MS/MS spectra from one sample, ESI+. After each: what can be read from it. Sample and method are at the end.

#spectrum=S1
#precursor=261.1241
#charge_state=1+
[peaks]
68.049=21.3 (C4H6N+)
70.065=70.4 (C4H8N+)
72.081=9.0 (C4H10N+)
86.060=28.3 (C4H8NO+)
86.096=8.4 (C5H12N+)
98.060=9.0 (C5H8NO+)
107.049=25.5 (C7H7O+)
113.071=7.2 (C5H9N2O+)
114.055=17.1 (C5H8NO2+)
120.081=100.0 (C8H10N+)
136.076=43.1 (C8H10NO+)
155.082=11.1 (C7H11N2O2+)
243.142=9.8
261.126=8.6 (C14H17N2O3+ precursor)
Interpretation: C14H17N2O3+; most likely C14H16N2O3 as [M+H]+. No structure assigned. Likely class: Carboxylic acids and derivatives. RT 2.0 min.
Candidates for C14H16N2O3 [M+H]+, with the chance of each: cyclo(Phe-4-Hyp), O=C1C(Cc2ccccc2)N=C(O)C2CC(O)CN12 0.30 | cyclo(tyrosyl-prolyl), O=C1NC(Cc2ccc(O)cc2)C(=O)N2CCCC12 0.27 | cyclo(-L-Phe-D-6-Hyp), O=C1C(Cc2ccccc2)N=C(O)C2(O)CCCN12 0.09 | O=C1NC(Cc2ccccc2)C(=O)N2CCC(O)C12 0.03 | not listed 0.31

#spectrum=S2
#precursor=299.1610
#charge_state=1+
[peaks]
70.065=12.4 (C4H8N+)
72.081=10.6 (C4H10N+)
167.118=19.8 (C9H15N2O+)
167.945=3.7
179.118=100.0 (C10H15N2O+)
193.928=3.4
209.129=38.3 (C11H17N2O2+ (C3H6O3 lost))
233.129=25.0 (C13H17N2O2+ (CH6O3 lost))
239.139=8.1 (C12H19N2O3+ (C2H4O2 lost))
263.139=37.0 (C14H19N2O3+ (2 H2O lost))
281.150=4.3 (C14H21N2O4+ (H2O lost))
299.161=13.8 (C14H23N2O5+ precursor)
Interpretation: C14H23N2O5+; most likely C14H22N2O5 as [M+H]+. No structure assigned. RT 2.0 min.

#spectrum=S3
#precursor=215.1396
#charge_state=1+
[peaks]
55.054=16.6 (C4H7+)
55.934=3.7
68.049=2.3
70.065=67.1 (C4H8N+ pyrrolinium (proline/pyrrolidine immonium))
72.081=100.0 (C4H10N+ valine immonium)
72.937=2.3
86.096=2.6 (C5H12N+)
97.076=2.1
98.060=5.3
116.071=75.4 (C5H10NO2+ (piece *N1CCCC1C(=O)O))
125.071=12.6 (C6H9N2O+ (C4H10O2 lost))
169.061=6.3
Interpretation: C10H18N2O3, seen as [M+H]+. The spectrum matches Valylproline, CC(C)C(N)C(=O)N1CCCC1C(=O)O (MSI level 2). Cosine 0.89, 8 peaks. RT 2.0 min.

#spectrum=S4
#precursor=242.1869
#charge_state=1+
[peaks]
67.054=9.4 (C5H7+)
70.065=14.6 (C4H8N+)
83.060=16.4 (C4H7N2+)
84.081=100.0 (C5H10N+)
85.039=50.0 (C3H5N2O+)
86.096=64.9 (C5H12N+)
112.075=30.1 (C6H10NO+)
113.107=52.1 (C6H13N2+)
129.102=13.1 (C6H13N2O+)
141.102=49.3 (C7H13N2O+)
152.143=17.9 (C10H18N+ (C2H6N2O2 lost))
197.165=25.0 (C11H21N2O+ (CH3NO lost))
225.160=59.7 (C12H21N2O2+ (NH3 lost))
242.187=17.0 (C12H24N3O2+ precursor)
Interpretation: C12H24N3O2+; most likely C12H23N3O2 as [M+H]+. No structure assigned. RT 2.1 min.
Candidates for C12H23N3O2 [M+H]+, with the chance of each: 3-(4-aminobutyl)-6-(2-methylpropyl)piperazine-2,5-dione, CC(C)CC1NC(=O)C(CCCCN)NC1=O 0.23 | 3-(4-aminobutyl)-6-[(2S)-butan-2-yl]piperazine-2,5-dione, CCC(C)C1NC(=O)C(CCCCN)NC1=O (in silico) 0.04 | not listed 0.73

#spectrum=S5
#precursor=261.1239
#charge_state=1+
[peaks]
68.049=21.1 (C4H6N+)
70.065=77.2 (C4H8N+)
84.045=6.3 (C4H6NO+)
84.081=6.7 (C5H10N+)
86.060=28.5 (C4H8NO+)
86.097=6.7 (C5H12N+)
98.060=15.4 (C5H8NO+)
107.049=28.5 (C7H7O+)
112.112=5.4
114.055=14.3 (C5H8NO2+)
120.081=100.0 (C8H10N+)
136.076=32.3 (C8H10NO+)
149.024=6.2 (C8H5O3+)
155.083=4.6
Interpretation: The ion is C14H17N2O3+. Likely class: Carboxylic acids and derivatives. RT 2.1 min.

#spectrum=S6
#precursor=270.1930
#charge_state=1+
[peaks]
60.056=8.0
70.065=17.3 (C4H8N+)
71.049=4.1 (C4H7O+)
85.040=3.9
86.096=13.0 (C5H12N+)
98.060=39.2 (C5H8NO+)
115.087=4.1 (C5H11N2O+)
138.128=8.8 (C9H16N+)
141.102=6.3 (C7H13N2O+)
166.122=10.9 (C10H16NO+)
183.149=52.4 (C10H19N2O+ (C2H5N3O lost))
211.144=100.0 (C11H19N2O2+ (CH5N3 lost))
253.166=6.9 (C12H21N4O2+ (NH3 lost))
270.193=27.6 (C12H24N5O2+ precursor)
Interpretation: C12H24N5O2+; most likely C12H23N5O2 as [M+H]+. No structure assigned. RT 2.1 min.
Candidates for C12H23N5O2 [M+H]+, with the chance of each: cyclo(L-Leu-Arg), CC(C)CC1NC(=O)C(CCCNC(=N)N)NC1=O 0.44 | CCC(C)C1NC(=O)C(CCCNC(=N)N)NC1=O (in silico) 0.07 | not listed 0.49

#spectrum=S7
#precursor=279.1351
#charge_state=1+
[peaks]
70.065=44.7 (C4H8N+ pyrrolinium (proline/pyrrolidine immonium))
91.054=13.0 (C7H7+ benzyl/tropylium)
114.055=6.9 (C5H8NO2+ (piece *N1CCCC1C(=O)O))
116.071=95.3 (C5H10NO2+ (piece *N1CCCC1C(=O)O))
119.049=12.7 (C8H7O+)
136.076=100.0 (C8H10NO+ tyrosine immonium)
147.044=4.8 (C9H7O2+)
149.023=2.9
152.071=2.8
201.047=2.3
219.058=14.0
Interpretation: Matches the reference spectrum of tyrosyl-proline. Formula C14H18N2O4, ion [M+H]+, structure NC(Cc1ccc(O)cc1)C(=O)N1CCCC1C(=O)O. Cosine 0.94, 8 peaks. RT 2.1 min.

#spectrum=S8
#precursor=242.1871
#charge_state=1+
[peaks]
69.070=10.7 (C5H9+)
70.065=25.0 (C4H8N+)
84.081=100.0 (C5H10N+)
85.040=55.6 (C3H5N2O+)
86.096=65.8 (C5H12N+)
96.081=10.0 (C6H10N+)
112.076=32.1 (C6H10NO+)
113.107=48.3 (C6H13N2+)
129.102=11.0 (C6H13N2O+)
141.102=54.4 (C7H13N2O+)
152.144=17.5 (C10H18N+ (C2H6N2O2 lost))
197.165=31.6 (C11H21N2O+ (CH3NO lost))
225.161=66.1 (C12H21N2O2+ (NH3 lost))
242.187=14.6 (C12H24N3O2+ precursor)
Interpretation: C12H24N3O2+; most likely C12H23N3O2 as [M+H]+. No structure assigned. RT 2.2 min.
Candidates for C12H23N3O2 [M+H]+, with the chance of each: 3-(4-aminobutyl)-6-(2-methylpropyl)piperazine-2,5-dione, CC(C)CC1NC(=O)C(CCCCN)NC1=O 0.34 | 3-(4-aminobutyl)-6-[(2S)-butan-2-yl]piperazine-2,5-dione, CCC(C)C1NC(=O)C(CCCCN)NC1=O (in silico) 0.12 | not listed 0.54

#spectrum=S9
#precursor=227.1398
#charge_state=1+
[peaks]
55.054=23.4 (C4H7+)
67.054=18.9 (C5H7+)
68.049=34.9 (C4H6N+)
69.070=18.8 (C5H9+)
70.065=24.4 (C4H8N+)
72.081=14.2 (C4H10N+)
81.070=21.9 (C6H9+)
86.060=55.4 (C4H8NO+)
86.096=100.0 (C5H12N+)
93.070=10.3 (C7H9+)
95.085=25.5 (C7H11+)
114.055=16.2 (C5H8NO2+)
167.118=10.7 (C9H15N2O+ (C2H4O2 lost))
227.140=14.8 (C11H19N2O3+ precursor)
Interpretation: C11H19N2O3+; most likely C11H18N2O3 as [M+H]+. No structure assigned. RT 2.2 min.

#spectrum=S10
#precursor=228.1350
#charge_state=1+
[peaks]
55.934=7.2
69.070=14.0 (C5H9+)
70.065=8.8 (C4H8N+)
73.040=13.7 (C2H5N2O+)
84.081=8.3 (C5H10N+)
85.040=84.8 (C3H5N2O+)
86.096=16.1 (C5H12N+)
96.081=33.0 (C6H10N+)
113.035=5.8 (C4H5N2O2+)
113.107=66.5 (C6H13N2+)
124.076=6.3 (C7H10NO+)
141.102=100.0 (C7H13N2O+ (C3H5NO2 lost))
169.098=8.4 (C8H13N2O2+ (C2H5NO lost))
211.108=25.0 (C10H15N2O3+ (NH3 lost))
Interpretation: C10H18N3O3+; most likely C10H17N3O3 as [M+H]+. No structure assigned. RT 2.2 min.
Candidates for C10H17N3O3 [M+H]+, with the chance of each: Cordycedipeptide A, CCC(C)C1NC(=O)C(CC(N)=O)NC1=O 0.38 | CC(C)CC1NC(=O)C(CC(N)=O)NC1=O 0.18 | not listed 0.44

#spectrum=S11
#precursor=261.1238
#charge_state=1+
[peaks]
68.049=25.8 (C4H6N+)
70.065=69.2 (C4H8N+)
72.081=8.9 (C4H10N+)
86.060=30.7 (C4H8NO+)
86.096=10.1 (C5H12N+)
98.060=14.2 (C5H8NO+)
107.049=25.3 (C7H7O+)
113.071=5.7 (C5H9N2O+)
114.055=17.8 (C5H8NO2+)
119.049=6.7 (C8H7O+)
120.081=100.0 (C8H10N+)
136.076=40.3 (C8H10NO+)
149.024=4.8 (C8H5O3+)
155.082=10.0 (C7H11N2O2+)
Interpretation: The ion is C14H17N2O3+. RT 2.2 min.

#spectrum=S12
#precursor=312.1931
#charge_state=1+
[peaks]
70.065=100.0 (C4H8N+)
72.081=4.2 (C4H10N+)
116.070=19.0 (C5H10NO2+)
169.134=43.5 (C9H17N2O+)
197.129=6.9 (C10H17N2O2+)
Interpretation: C15H26N3O4+; most likely C15H25N3O4 as [M+H]+. No structure assigned. RT 2.2 min.
Candidates for C15H25N3O4 [M+H]+, with the chance of each: Pro-Val-Pro, CC(C)C(NC(=O)C1CCCN1)C(=O)N1CCCC1C(=O)O 0.51 | Val-pro-pro, CC(C)C(N)C(=O)N1CCCC1C(=O)N1CCCC1C(=O)O 0.06 | not listed 0.43

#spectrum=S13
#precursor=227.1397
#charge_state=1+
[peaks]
55.054=28.7 (C4H7+)
67.054=25.8 (C5H7+)
68.049=42.8 (C4H6N+)
69.070=19.7 (C5H9+)
70.065=30.5 (C4H8N+)
72.081=16.3 (C4H10N+)
81.070=20.5 (C6H9+)
86.060=56.6 (C4H8NO+)
86.096=100.0 (C5H12N+)
90.948=12.8
93.070=16.4 (C7H9+)
95.085=25.6 (C7H11+)
114.055=19.3 (C5H8NO2+)
168.102=18.6 (C9H14NO2+ (C2H5NO lost))
Interpretation: C11H19N2O3+; most likely C11H18N2O3 as [M+H]+. No structure assigned. RT 2.3 min.

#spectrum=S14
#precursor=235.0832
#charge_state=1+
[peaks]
70.065=9.0 (C4H8N+)
72.080=2.1
86.096=5.1
110.071=12.8 (C5H8N3+)
114.091=5.8
121.039=8.9 (C6H5N2O+)
122.096=3.1
133.040=4.6 (C7H5N2O+)
146.035=55.0 (C7H4N3O+ (C3H7NO2 lost))
148.051=3.8
175.062=100.0 (C8H7N4O+ (C2H4O2 lost))
203.057=7.1 (C9H7N4O2+ (CH4O lost))
235.083=6.3 (C10H11N4O3+ precursor)
Interpretation: The ion is C10H11N4O3+. RT 2.3 min.

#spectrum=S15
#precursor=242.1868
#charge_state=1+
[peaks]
83.060=14.7 (C4H7N2+)
84.081=100.0 (C5H10N+)
85.039=58.9 (C3H5N2O+)
86.096=60.6 (C5H12N+)
112.076=30.1 (C6H10NO+)
113.035=10.8 (C4H5N2O2+)
113.107=65.4 (C6H13N2+)
129.102=10.5 (C6H13N2O+)
141.102=63.1 (C7H13N2O+)
152.144=17.0 (C10H18N+ (C2H6N2O2 lost))
169.097=13.7 (C8H13N2O2+ (C4H11N lost))
197.165=27.3 (C11H21N2O+ (CH3NO lost))
225.161=64.1 (C12H21N2O2+ (NH3 lost))
242.187=18.0 (C12H24N3O2+ precursor)
Interpretation: C12H24N3O2+; most likely C12H23N3O2 as [M+H]+. No structure assigned. RT 2.3 min.
Candidates for C12H23N3O2 [M+H]+, with the chance of each: 3-(4-aminobutyl)-6-(2-methylpropyl)piperazine-2,5-dione, CC(C)CC1NC(=O)C(CCCCN)NC1=O 0.34 | 3-(4-aminobutyl)-6-[(2S)-butan-2-yl]piperazine-2,5-dione, CCC(C)C1NC(=O)C(CCCCN)NC1=O (in silico) 0.12 | not listed 0.54

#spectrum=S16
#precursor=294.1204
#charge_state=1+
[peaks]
84.081=2.8
110.072=2.1
120.081=2.4
121.016=2.3
144.958=3.5
146.035=9.0 (C7H4N3O+)
161.960=2.1
175.062=100.0 (C8H7N4O+)
175.087=3.5
185.961=2.8
203.057=20.8 (C9H7N4O2+ (C3H9NO2 lost))
207.088=3.0
235.083=81.5 (C10H11N4O3+ (C2H5NO lost))
235.110=2.6
Interpretation: Best ion formula, uncertain: C12H16N5O4+. RT 2.3 min.

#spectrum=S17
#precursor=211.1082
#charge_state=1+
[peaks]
57.070=5.1 (C4H9+)
69.070=20.6 (C5H9+)
70.065=33.1 (C4H8N+)
72.081=3.6
73.039=16.0 (C2H5N2O+)
84.081=8.2 (C5H10N+)
85.040=100.0 (C3H5N2O+)
86.096=25.5 (C5H12N+)
96.081=33.4 (C6H10N+)
98.060=5.5 (C5H8NO+)
113.035=20.1 (C4H5N2O2+ (C6H10O lost))
113.107=54.3 (C6H13N2+ (C4H2O3 lost))
124.076=8.2 (C7H10NO+ (C3H5NO2 lost))
141.102=48.4 (C7H13N2O+ (C3H2O2 lost))
Interpretation: The ion is C10H15N2O3+. RT 2.3 min.
Candidates for C10H14N2O3 [M+H]+, with the chance of each: 1-acetyl-3-(2-methylpropylidene)piperazine-2,5-dione, CC(=O)N1CC(=O)NC(=CC(C)C)C1=O 0.15 | not listed 0.85

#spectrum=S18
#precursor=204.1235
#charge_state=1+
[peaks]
55.054=35.3 (C4H7+)
55.934=28.9
56.049=54.1 (C3H6N+)
57.070=35.4 (C4H9+)
60.044=58.1 (C2H6NO+)
68.049=35.9 (C4H6N+)
69.033=36.3 (C4H5O+)
72.044=99.5 (C3H6NO+)
72.081=100.0 (C4H10N+)
84.044=33.0 (C4H6NO+)
85.028=35.4 (C4H5O2+)
114.091=29.7 (C6H12NO+ (C3H6O3 lost))
126.091=51.7 (C7H12NO+ (C2H6O3 lost))
138.092=39.6 (C8H12NO+ (CH6O3 lost))
Interpretation: The ion is C9H18NO4+. RT 2.4 min.

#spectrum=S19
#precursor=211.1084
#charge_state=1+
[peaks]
57.070=5.3 (C4H9+)
69.070=18.4 (C5H9+)
70.065=41.1 (C4H8N+)
73.040=15.2 (C2H5N2O+)
84.081=7.3 (C5H10N+)
85.040=100.0 (C3H5N2O+)
86.096=26.6 (C5H12N+)
96.081=32.5 (C6H10N+)
98.060=7.4 (C5H8NO+)
98.096=3.6
113.035=19.6 (C4H5N2O2+ (C6H10O lost))
113.107=48.3 (C6H13N2+ (C4H2O3 lost))
124.076=7.0 (C7H10NO+ (C3H5NO2 lost))
141.102=46.5 (C7H13N2O+ (C3H2O2 lost))
Interpretation: The ion is C10H15N2O3+. RT 2.4 min.

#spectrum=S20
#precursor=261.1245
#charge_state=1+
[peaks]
68.049=4.3 (C4H6N+)
70.065=100.0 (C4H8N+)
86.060=5.5 (C4H8NO+)
86.096=2.5
98.060=2.8
107.049=4.0 (C7H7O+)
114.055=2.9
120.081=19.5 (C8H10N+)
136.076=17.2 (C8H10NO+)
Interpretation: C14H17N2O3+; most likely C14H16N2O3 as [M+H]+. No structure assigned. RT 2.4 min.
Candidates for C14H16N2O3 [M+H]+, with the chance of each: cyclo(Phe-4-Hyp), O=C1C(Cc2ccccc2)N=C(O)C2CC(O)CN12 0.30 | cyclo(tyrosyl-prolyl), O=C1NC(Cc2ccc(O)cc2)C(=O)N2CCCC12 0.27 | cyclo(-L-Phe-D-6-Hyp), O=C1C(Cc2ccccc2)N=C(O)C2(O)CCCN12 0.09 | O=C1NC(Cc2ccccc2)C(=O)N2CCC(O)C12 0.03 | not listed 0.31

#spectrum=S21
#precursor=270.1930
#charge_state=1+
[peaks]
60.056=10.1
70.065=12.5 (C4H8N+)
85.040=5.7 (C3H5N2O+)
86.096=12.1 (C5H12N+)
98.060=38.1 (C5H8NO+)
113.107=6.0 (C6H13N2+)
138.128=4.6 (C9H16N+)
141.102=7.3 (C7H13N2O+)
166.123=5.4 (C10H16NO+)
183.149=61.5 (C10H19N2O+ (C2H5N3O lost))
210.161=4.9 (C11H20N3O+ (CH4N2O lost))
211.144=100.0 (C11H19N2O2+ (CH5N3 lost))
253.166=6.6 (C12H21N4O2+ (NH3 lost))
270.193=27.3 (C12H24N5O2+ precursor)
Interpretation: C12H24N5O2+; most likely C12H23N5O2 as [M+H]+. No structure assigned. RT 2.4 min.
Candidates for C12H23N5O2 [M+H]+, with the chance of each: cyclo(L-Leu-Arg), CC(C)CC1NC(=O)C(CCCNC(=N)N)NC1=O 0.44 | CCC(C)C1NC(=O)C(CCCNC(=N)N)NC1=O (in silico) 0.07 | not listed 0.49

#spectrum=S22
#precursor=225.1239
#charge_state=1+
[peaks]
56.049=2.9
69.070=18.6 (C5H9+)
70.065=4.1 (C4H8N+)
84.044=100.0 (C4H6NO+)
86.096=90.6 (C5H12N+)
129.066=14.7 (C5H9N2O2+ (C6H8O lost))
197.129=6.3 (C10H17N2O2+ (CO lost))
Interpretation: The ion is C11H17N2O3+. RT 2.5 min.
Candidates, with the chance of each: Pyroglutamylleucine, CC(C)CC(NC(=O)C1CCC(=O)N1)C(=O)O as [M+H-H2O]+ 0.14 | CC(C)CC1NC(=O)C(CCC(=O)O)NC1=O as [M+H-H2O]+ 0.13 | CC(C)CC1NC(=O)C2CC(=O)CN2C1=O as [M+H]+ (in silico) 0.03 | not listed 0.70

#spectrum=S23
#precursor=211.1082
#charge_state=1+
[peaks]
57.045=2.6
69.070=4.0
70.065=19.2 (C4H8N+)
71.061=2.4
73.040=2.2
84.081=10.9 (C5H10N+)
85.040=100.0 (C3H5N2O+)
86.097=17.9 (C5H12N+)
98.061=3.5
113.035=14.1 (C4H5N2O2+ (C6H10O lost))
113.108=55.6 (C6H13N2+ (C4H2O3 lost))
141.103=39.9
169.099=8.5
211.110=2.4 (C10H15N2O3+ precursor)
Interpretation: The ion is C10H15N2O3+. Likely class: Carboxylic acids and derivatives. RT 2.5 min.

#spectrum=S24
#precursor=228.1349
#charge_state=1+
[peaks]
55.934=12.9
70.065=21.3 (C4H8N+)
72.081=5.0 (C4H10N+)
84.081=12.2 (C5H10N+)
85.040=100.0 (C3H5N2O+)
86.060=6.6 (C4H8NO+)
86.096=20.0 (C5H12N+)
87.100=7.4
90.948=5.5
113.035=17.8 (C4H5N2O2+)
113.107=52.0 (C6H13N2+)
141.103=57.8 (C7H13N2O+ (C3H5NO2 lost))
169.098=35.3 (C8H13N2O2+ (C2H5NO lost))
211.109=18.4 (C10H15N2O3+ (NH3 lost))
Interpretation: C10H18N3O3+; most likely C10H17N3O3 as [M+H]+. No structure assigned. RT 2.5 min.
Candidates for C10H17N3O3 [M+H]+, with the chance of each: Cordycedipeptide A, CCC(C)C1NC(=O)C(CC(N)=O)NC1=O 0.38 | CC(C)CC1NC(=O)C(CC(N)=O)NC1=O 0.18 | not listed 0.44

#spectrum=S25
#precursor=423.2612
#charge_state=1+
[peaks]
70.065=45.7 (C4H8N+)
116.070=13.7 (C5H10NO2+)
120.080=4.1 (C8H10N+)
183.149=13.2 (C10H19N2O+)
211.144=3.9
213.124=100.0 (C10H17N2O3+)
Interpretation: C21H35N4O5+; most likely C21H34N4O5 as [M+H]+. No structure assigned. RT 2.7 min.
Candidates for C21H34N4O5 [M+H]+, with the chance of each: CC(C)CC(NC(=O)C1CCCN1)C(=O)N1CCCC1C(=O)N1CCCC1C(=O)O (in silico) 0.07 | CCC(C)C(NC(=O)C1CCCN1)C(=O)N1CCCC1C(=O)N1CCCC1C(=O)O (in silico) 0.06 | not listed 0.87

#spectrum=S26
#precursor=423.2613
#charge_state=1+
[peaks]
70.065=45.9 (C4H8N+)
116.070=12.0 (C5H10NO2+)
183.149=12.1 (C10H19N2O+)
211.144=4.1 (C11H19N2O2+)
213.124=100.0 (C10H17N2O3+)
Interpretation: C21H35N4O5+; most likely C21H34N4O5 as [M+H]+. No structure assigned. RT 2.8 min.
Candidates for C21H34N4O5 [M+H]+, with the chance of each: CC(C)CC(NC(=O)C1CCCN1)C(=O)N1CCCC1C(=O)N1CCCC1C(=O)O (in silico) 0.07 | CCC(C)C(NC(=O)C1CCCN1)C(=O)N1CCCC1C(=O)N1CCCC1C(=O)O (in silico) 0.06 | not listed 0.87

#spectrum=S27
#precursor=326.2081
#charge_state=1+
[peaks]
70.065=100.0 (C4H8N+)
72.081=2.7
86.096=13.5 (C5H12N+)
116.071=17.0 (C5H10NO2+)
118.032=6.3
147.059=8.1
178.017=9.5
183.150=49.2 (C10H19N2O+)
211.144=3.4
229.154=3.3
239.097=2.6
269.060=3.5
285.104=3.4
303.115=4.0
Interpretation: C16H28N3O4+; most likely C16H27N3O4 as [M+H]+. No structure assigned. RT 2.8 min.
Candidates for C16H27N3O4 [M+H]+, with the chance of each: Pro-Ile-Pro, CCC(C)C(NC(=O)C1CCCN1)C(=O)N1CCCC1C(=O)O 0.15 | Ile-Pro-Pro, CCC(C)C(N)C(=O)N1CCCC1C(=O)N1CCCC1C(=O)O 0.08 | Pro-Leu-Pro, CC(C)CC(NC(=O)C1CCCN1)C(=O)N1CCCC1C(=O)O 0.07 | not listed 0.70

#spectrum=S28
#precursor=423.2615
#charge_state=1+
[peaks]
70.065=46.9 (C4H8N+)
116.070=12.7 (C5H10NO2+)
183.149=11.9 (C10H19N2O+)
211.144=3.8
213.124=100.0 (C10H17N2O3+)
Interpretation: C21H35N4O5+; most likely C21H34N4O5 as [M+H]+. No structure assigned. RT 2.9 min.
Candidates for C21H34N4O5 [M+H]+, with the chance of each: CC(C)CC(NC(=O)C1CCCN1)C(=O)N1CCCC1C(=O)N1CCCC1C(=O)O (in silico) 0.07 | CCC(C)C(NC(=O)C1CCCN1)C(=O)N1CCCC1C(=O)N1CCCC1C(=O)O (in silico) 0.06 | not listed 0.87

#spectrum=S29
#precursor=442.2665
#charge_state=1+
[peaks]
70.065=30.1 (C4H8N+)
72.081=9.5 (C4H10N+)
86.096=27.4 (C5H12N+)
126.128=20.0 (C8H16N+)
133.061=7.3 (C4H9N2O3+)
136.076=6.2 (C8H10NO+)
169.134=39.0 (C9H17N2O+)
183.150=81.2 (C10H19N2O+)
197.129=22.6 (C10H17N2O2+)
199.181=14.9 (C11H23N2O+)
211.145=100.0 (C11H19N2O2+)
216.098=6.4 (C8H14N3O4+)
279.134=8.3 (C14H19N2O4+)
310.213=21.8 (C16H28N3O3+)
Interpretation: C20H36N5O6+; most likely C20H35N5O6 as [M+H]+. No structure assigned. RT 2.9 min.

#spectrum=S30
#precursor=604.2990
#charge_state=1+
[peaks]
136.076=17.4 (C8H10NO+)
169.134=21.8 (C9H17N2O+)
175.798=5.4
190.789=5.4
197.129=22.2 (C10H17N2O2+)
202.949=4.8
233.130=7.5
245.114=100.0 (C10H17N2O5+)
287.224=5.1 (C17H27N4+)
360.192=6.5 (C19H26N3O4+)
408.178=12.5 (C19H26N3O7+)
604.303=9.7 (C29H42N5O9+ precursor)
Interpretation: C29H42N5O9+; most likely C29H41N5O9 as [M+H]+. No structure assigned. Likely class: Polypeptides. RT 3.0 min.
Candidates for C29H41N5O9 [M+H]+, with the chance of each: CC(C)C(N)C(=O)N1CCCC1C(=O)NC(Cc1ccc(O)cc1)C(=O)N1CCCC1C(=O)NC(CCC(=O)O)C(=O)O (in silico) 0.22 | not listed 0.78

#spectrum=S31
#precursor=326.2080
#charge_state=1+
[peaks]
70.065=100.0 (C4H8N+)
86.096=4.3 (C5H12N+)
98.060=2.0
116.070=15.0 (C5H10NO2+)
122.071=3.2
183.149=30.0 (C10H19N2O+)
211.144=5.0 (C11H19N2O2+)
229.155=9.1 (C11H21N2O3+ (C5H7NO lost))
Interpretation: C16H28N3O4+; most likely C16H27N3O4 as [M+H]+. No structure assigned. RT 3.0 min.
Candidates for C16H27N3O4 [M+H]+, with the chance of each: Pro-Ile-Pro, CCC(C)C(NC(=O)C1CCCN1)C(=O)N1CCCC1C(=O)O 0.16 | Ile-Pro-Pro, CCC(C)C(N)C(=O)N1CCCC1C(=O)N1CCCC1C(=O)O 0.08 | Pro-Leu-Pro, CC(C)CC(NC(=O)C1CCCN1)C(=O)N1CCCC1C(=O)O 0.07 | not listed 0.69

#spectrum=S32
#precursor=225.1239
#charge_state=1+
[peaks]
55.054=2.4
56.049=4.6 (C3H6N+)
69.070=16.9 (C5H9+)
70.065=5.3 (C4H8N+)
72.081=6.6 (C4H10N+)
84.044=100.0 (C4H6NO+)
84.081=2.8
86.060=4.2 (C4H8NO+)
86.096=96.1 (C5H12N+)
100.112=4.7 (C6H14N+)
129.066=11.5 (C5H9N2O2+ (C6H8O lost))
197.129=5.6 (C10H17N2O2+ (CO lost))
Interpretation: The ion is C11H17N2O3+. RT 3.0 min.

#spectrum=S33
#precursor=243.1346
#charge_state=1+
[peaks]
55.055=4.9 (C4H7+)
69.070=15.0 (C5H9+)
70.065=19.2 (C4H8N+)
72.081=14.3 (C4H10N+)
84.045=71.4 (C4H6NO+)
84.081=10.0 (C5H10N+)
86.097=100.0 (C5H12N+)
87.985=2.9
98.097=5.6
114.092=3.4
120.081=4.9 (C8H10N+)
129.067=20.5
172.087=4.1
197.131=16.5
Interpretation: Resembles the [M+H]+ spectrum of Pro-ile (CCC(C)C(NC(=O)C1CCCN1)C(=O)O, m/z 229.1547); the precursor differs by +O -H2. 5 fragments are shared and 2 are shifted. Formula C11H18N2O4, [M+H]+. Treat the relationship as a lead only. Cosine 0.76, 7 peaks. RT 3.0 min.

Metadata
Organism: Burkholderia
MS platform: Orbitrap ID-X
Extract: butanol
Method: Orbitrap ID-X LC-MS/MS
Medium: M20
Dataset: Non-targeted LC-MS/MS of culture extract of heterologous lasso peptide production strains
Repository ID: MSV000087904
